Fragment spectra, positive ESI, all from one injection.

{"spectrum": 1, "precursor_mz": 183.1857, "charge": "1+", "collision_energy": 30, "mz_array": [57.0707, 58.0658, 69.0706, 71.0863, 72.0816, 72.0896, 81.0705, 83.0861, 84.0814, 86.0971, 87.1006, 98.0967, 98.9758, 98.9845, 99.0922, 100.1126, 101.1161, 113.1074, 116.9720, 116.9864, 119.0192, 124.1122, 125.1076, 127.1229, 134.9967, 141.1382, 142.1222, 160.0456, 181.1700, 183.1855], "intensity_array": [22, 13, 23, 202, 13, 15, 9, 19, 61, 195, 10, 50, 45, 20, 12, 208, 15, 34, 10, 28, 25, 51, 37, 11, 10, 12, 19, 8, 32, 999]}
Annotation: Ion formula C11H23N2+; adduct and structure open. Estimated probability 0.99. Retention time: 469 s.
Peak formulas, by exact mass: 183.1855 = precursor; 127.1229 = C7H15N2+ (C4H8 lost); 125.1076 = C7H13N2+ (C4H10 lost); 124.1122 = C8H14N+ (C3H9N lost); 113.1074 = C6H13N2+ (C5H10 lost); 100.1126 = C6H14N+ (C5H9N lost); 99.0922 = C5H11N2+ (C6H12 lost); 98.0967 = C6H12N+ (C5H11N lost); 86.0971 = C5H12N+ (C6H11N lost); 84.0814 = C5H10N+ (C6H13N lost); 83.0861 = C6H11+; 81.0705 = C6H9+; 72.0816 = C4H10N+; 71.0863 = C5H11+; 69.0706 = C5H9+; 58.0658 = C3H8N+; 57.0707 = C4H9+

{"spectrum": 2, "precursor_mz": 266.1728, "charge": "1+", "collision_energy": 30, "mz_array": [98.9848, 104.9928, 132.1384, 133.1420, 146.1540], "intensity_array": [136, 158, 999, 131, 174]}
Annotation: Ion formula C13H25NNaO3+; adduct and structure open. This ion alone may not settle the call. Estimated probability 0.98. Retention time: 471 s.
Peak formulas, by exact mass: 146.1540 = C8H20NO+; 132.1384 = C7H18NO+

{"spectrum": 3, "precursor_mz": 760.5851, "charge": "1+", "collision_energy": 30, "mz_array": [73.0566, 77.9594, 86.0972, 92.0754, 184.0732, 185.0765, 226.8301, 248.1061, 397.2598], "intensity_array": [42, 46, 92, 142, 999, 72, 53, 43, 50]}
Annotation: PC 34:1, C42H82NO8P, [M+H]+; phosphatidylcholine by its class-specific fragments. Retention time: 474 s.
Peak formulas, by exact mass: 248.1061 = C10H19NO4P+; 184.0732 = C5H15NO4P+; 86.0972 = C5H12N+

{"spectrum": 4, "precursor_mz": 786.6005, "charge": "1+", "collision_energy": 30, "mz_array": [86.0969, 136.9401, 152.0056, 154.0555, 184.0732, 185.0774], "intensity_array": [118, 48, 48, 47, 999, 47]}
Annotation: [M+H]+ of PC 36:2, C44H84NO8P (rule-based lipid annotation). Sum composition; the individual chains are not resolved. Retention time: 476 s.
Peak formulas, by exact mass: 184.0732 = C5H15NO4P+; 86.0969 = C5H12N+

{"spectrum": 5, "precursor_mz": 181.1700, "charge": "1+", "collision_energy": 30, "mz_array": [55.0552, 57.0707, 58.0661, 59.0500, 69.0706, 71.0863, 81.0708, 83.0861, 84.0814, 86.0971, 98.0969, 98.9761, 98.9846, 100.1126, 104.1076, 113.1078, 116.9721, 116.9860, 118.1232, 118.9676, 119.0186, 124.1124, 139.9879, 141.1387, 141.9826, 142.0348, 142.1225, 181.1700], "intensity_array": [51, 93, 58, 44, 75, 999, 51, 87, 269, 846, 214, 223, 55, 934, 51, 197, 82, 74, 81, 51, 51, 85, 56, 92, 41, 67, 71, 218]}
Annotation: Ion formula C11H21N2+; adduct and structure open. Estimated probability 0.93. Retention time: 485 s.
Peak formulas, by exact mass: 181.1700 = precursor; 141.1387 = C8H17N2+ (C3H4 lost); 124.1124 = C8H14N+ (C3H7N lost); 113.1078 = C6H13N2+ (C5H8 lost); 100.1126 = C6H14N+ (C5H7N lost); 98.0969 = C6H12N+ (C5H9N lost); 86.0971 = C5H12N+ (C6H9N lost); 84.0814 = C5H10N+ (C6H11N lost); 83.0861 = C6H11+ (C5H10N2 lost); 81.0708 = C6H9+; 71.0863 = C5H11+; 69.0706 = C5H9+; 58.0661 = C3H8N+; 57.0707 = C4H9+; 55.0552 = C4H7+

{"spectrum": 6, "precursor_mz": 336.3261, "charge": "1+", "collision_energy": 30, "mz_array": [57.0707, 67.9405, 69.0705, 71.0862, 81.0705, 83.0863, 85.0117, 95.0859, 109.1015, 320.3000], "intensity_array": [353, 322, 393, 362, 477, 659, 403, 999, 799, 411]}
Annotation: Ion formula C22H42NO+; adduct and structure open. Estimated probability 0.95. Retention time: 497 s.
Peak formulas, by exact mass: 109.1015 = C8H13+; 95.0859 = C7H11+; 83.0863 = C6H11+; 81.0705 = C6H9+; 71.0862 = C5H11+; 69.0705 = C5H9+; 57.0707 = C4H9+

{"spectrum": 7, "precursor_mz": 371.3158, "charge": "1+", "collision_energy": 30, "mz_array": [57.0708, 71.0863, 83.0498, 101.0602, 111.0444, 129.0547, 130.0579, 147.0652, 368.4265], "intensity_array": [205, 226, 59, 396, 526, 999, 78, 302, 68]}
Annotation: Neutral formula C22H42O4 ([M+H]+); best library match Di(2-ethylhexyl) adipate, SMILES CCCCC(CC)COC(=O)CCCCC(=O)OCC(CC)CCCC. Class: Lipids and lipid-like molecules > Fatty Acyls. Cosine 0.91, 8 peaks. Retention time: 508 s.
Peak formulas, by exact mass: 147.0652 = C6H11O4+; 129.0547 = C6H9O3+; 111.0444 = C6H7O2+; 101.0602 = C5H9O2+; 83.0498 = C5H7O+; 71.0863 = C5H11+; 57.0708 = C4H9+ from *CCCC

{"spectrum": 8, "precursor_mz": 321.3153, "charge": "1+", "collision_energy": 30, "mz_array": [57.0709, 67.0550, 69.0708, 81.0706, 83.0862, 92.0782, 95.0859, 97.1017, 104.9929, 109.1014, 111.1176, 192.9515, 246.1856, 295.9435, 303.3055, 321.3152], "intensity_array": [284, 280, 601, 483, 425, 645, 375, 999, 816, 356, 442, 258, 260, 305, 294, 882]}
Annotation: Ion formula C22H41O+; adduct and structure open. This ion alone may not settle the call. Estimated probability 0.98. Retention time: 527 s.
Peak formulas, by exact mass: 321.3152 = precursor; 303.3055 = C22H39+ (H2O lost); 111.1176 = C8H15+; 109.1014 = C8H13+; 97.1017 = C7H13+; 95.0859 = C7H11+; 83.0862 = C6H11+; 81.0706 = C6H9+; 69.0708 = C5H9+; 67.0550 = C5H7+; 57.0709 = C4H9+

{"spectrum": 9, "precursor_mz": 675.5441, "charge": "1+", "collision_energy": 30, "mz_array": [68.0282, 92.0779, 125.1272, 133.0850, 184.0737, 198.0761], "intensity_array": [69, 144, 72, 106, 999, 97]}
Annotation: SM 32:1;O2, C37H75N2O6P, [M+H]+; sphingomyelin by its class-specific fragments. Sum composition; the individual chains are not resolved. Retention time: 544 s.
Peak formulas, by exact mass: 184.0737 = C5H15NO4P+

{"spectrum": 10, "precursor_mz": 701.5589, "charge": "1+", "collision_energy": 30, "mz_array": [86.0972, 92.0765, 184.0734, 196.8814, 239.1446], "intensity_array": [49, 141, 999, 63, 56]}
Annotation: sphingomyelin; SM 34:2;O2; C39H77N2O6P; [M+H]+. Retention time: 547 s.
Peak formulas, by exact mass: 239.1446 = C17H19O+; 184.0734 = C5H15NO4P+; 86.0972 = C5H12N+

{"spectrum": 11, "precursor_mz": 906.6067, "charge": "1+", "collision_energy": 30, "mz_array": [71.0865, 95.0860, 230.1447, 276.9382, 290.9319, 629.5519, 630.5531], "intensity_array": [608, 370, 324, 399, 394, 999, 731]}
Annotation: Level 3: PI 38:3 | C47H85O13P | [M+NH4]+. Retention time: 549 s.
Peak formulas, by exact mass: 629.5519 = C41H73O4+; 95.0860 = C7H11+; 71.0865 = C5H11+

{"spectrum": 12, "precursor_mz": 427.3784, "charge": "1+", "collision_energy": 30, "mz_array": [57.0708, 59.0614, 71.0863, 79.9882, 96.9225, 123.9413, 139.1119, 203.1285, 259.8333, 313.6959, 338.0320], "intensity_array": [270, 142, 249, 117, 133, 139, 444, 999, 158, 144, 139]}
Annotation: Likely formula C26H50O4 ([M+H]+, ion C26H51O4+). Class: Fatty Acyls. Estimated probability 0.94. Retention time: 563 s.
Ranked candidates for C26H50O4 [M+H]+: bis (2ethylhexyl) sebacate, CCCCC(CC)COC(=O)CCCCCCCCC(=O)OCC(CC)CCCC, p=0.30; Dioctyl sebacate, CCCCCCCCOC(=O)CCCCCCCCC(=O)OCCCCCCCC, p=0.15; bis(6-methylheptyl) decanedioate, CC(C)CCCCCOC(=O)CCCCCCCCC(=O)OCCCCCC(C)C, p=0.05; bis(2,2,4-trimethylpentyl) decanedioate, CC(C)CC(C)(C)COC(=O)CCCCCCCCC(=O)OCC(C)(C)CC(C)C, p=0.03; none of these, p=0.47
Peak formulas, by exact mass: 203.1285 = C10H19O4+; 139.1119 = C9H15O+; 71.0863 = C5H11+; 57.0708 = C4H9+

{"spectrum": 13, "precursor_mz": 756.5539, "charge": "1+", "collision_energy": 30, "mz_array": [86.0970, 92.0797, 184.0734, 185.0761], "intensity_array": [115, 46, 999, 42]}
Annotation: [M+H]+ of PC 34:3, C42H78NO8P (rule-based lipid annotation). Retention time: 565 s.
Peak formulas, by exact mass: 184.0734 = C5H15NO4P+; 86.0970 = C5H12N+

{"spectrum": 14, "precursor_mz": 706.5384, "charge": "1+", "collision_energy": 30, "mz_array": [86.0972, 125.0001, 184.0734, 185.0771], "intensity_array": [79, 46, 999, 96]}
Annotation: PC 30:0, C38H76NO8P, [M+H]+; phosphatidylcholine by its class-specific fragments. Retention time: 570 s.
Peak formulas, by exact mass: 184.0734 = C5H15NO4P+; 125.0001 = C2H6O4P+; 86.0972 = C5H12N+

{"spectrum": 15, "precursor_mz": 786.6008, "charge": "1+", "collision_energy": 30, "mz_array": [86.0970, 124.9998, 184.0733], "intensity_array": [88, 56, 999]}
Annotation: Lipid: PC 36:2 (C44H84NO8P, [M+H]+). Only the total of carbons and double bonds is known. Retention time: 572 s.
Peak formulas, by exact mass: 184.0733 = C5H15NO4P+; 124.9998 = C2H6O4P+; 86.0970 = C5H12N+

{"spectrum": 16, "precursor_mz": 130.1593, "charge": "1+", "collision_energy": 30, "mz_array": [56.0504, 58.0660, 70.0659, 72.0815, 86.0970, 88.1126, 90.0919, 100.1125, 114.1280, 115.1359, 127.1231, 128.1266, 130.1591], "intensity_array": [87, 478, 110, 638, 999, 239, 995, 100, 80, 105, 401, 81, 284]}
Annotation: Ion formula C8H20N+; adduct and structure open. Class: Organonitrogen compounds. Estimated probability 0.95. Retention time: 575 s.
Ranked candidates for C8H20N [M]+: diethyl-methyl-propylazanium, CCC[N+](C)(CC)CC, p=0.06; Tetraethylammonium, CC[N+](CC)(CC)CC, p=0.04; none of these, p=0.90
Peak formulas, by exact mass: 130.1591 = precursor; 114.1280 = C7H16N+ (CH4 lost); 100.1125 = C6H14N+ (C2H6 lost); 88.1126 = C5H14N+ (C3H6 lost); 86.0970 = C5H12N+ (C3H8 lost); 72.0815 = C4H10N+ (C4H10 lost); 58.0660 = C3H8N+ (C5H12 lost)

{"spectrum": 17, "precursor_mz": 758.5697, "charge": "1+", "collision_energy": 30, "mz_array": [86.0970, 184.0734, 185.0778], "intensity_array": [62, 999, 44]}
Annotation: Lipid: PC 34:2 (C42H80NO8P, [M+H]+). Retention time: 577 s.
Peak formulas, by exact mass: 184.0734 = C5H15NO4P+; 86.0970 = C5H12N+

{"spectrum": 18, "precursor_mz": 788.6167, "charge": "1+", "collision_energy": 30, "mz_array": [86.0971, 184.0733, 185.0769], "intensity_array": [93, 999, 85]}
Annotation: Fragments are those of a phosphatidylcholine. Mass fits PC 36:1, C44H86NO8P, as [M+H]+. Retention time: 584 s.
Peak formulas, by exact mass: 184.0733 = C5H15NO4P+; 86.0971 = C5H12N+

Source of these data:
Organism: Homo sapiens
Mass spectrometer: Thermo Q Exactive Orbitrap
Strain: K562
Material: cultured cells
Genotype: IFITM3 overexpression
This injection: chromatography: Reversed phase; ACQUITY UPLC HSS T3 (150 x 2.1mm,1.8um); group: K562 Oe-IFITM3
Study: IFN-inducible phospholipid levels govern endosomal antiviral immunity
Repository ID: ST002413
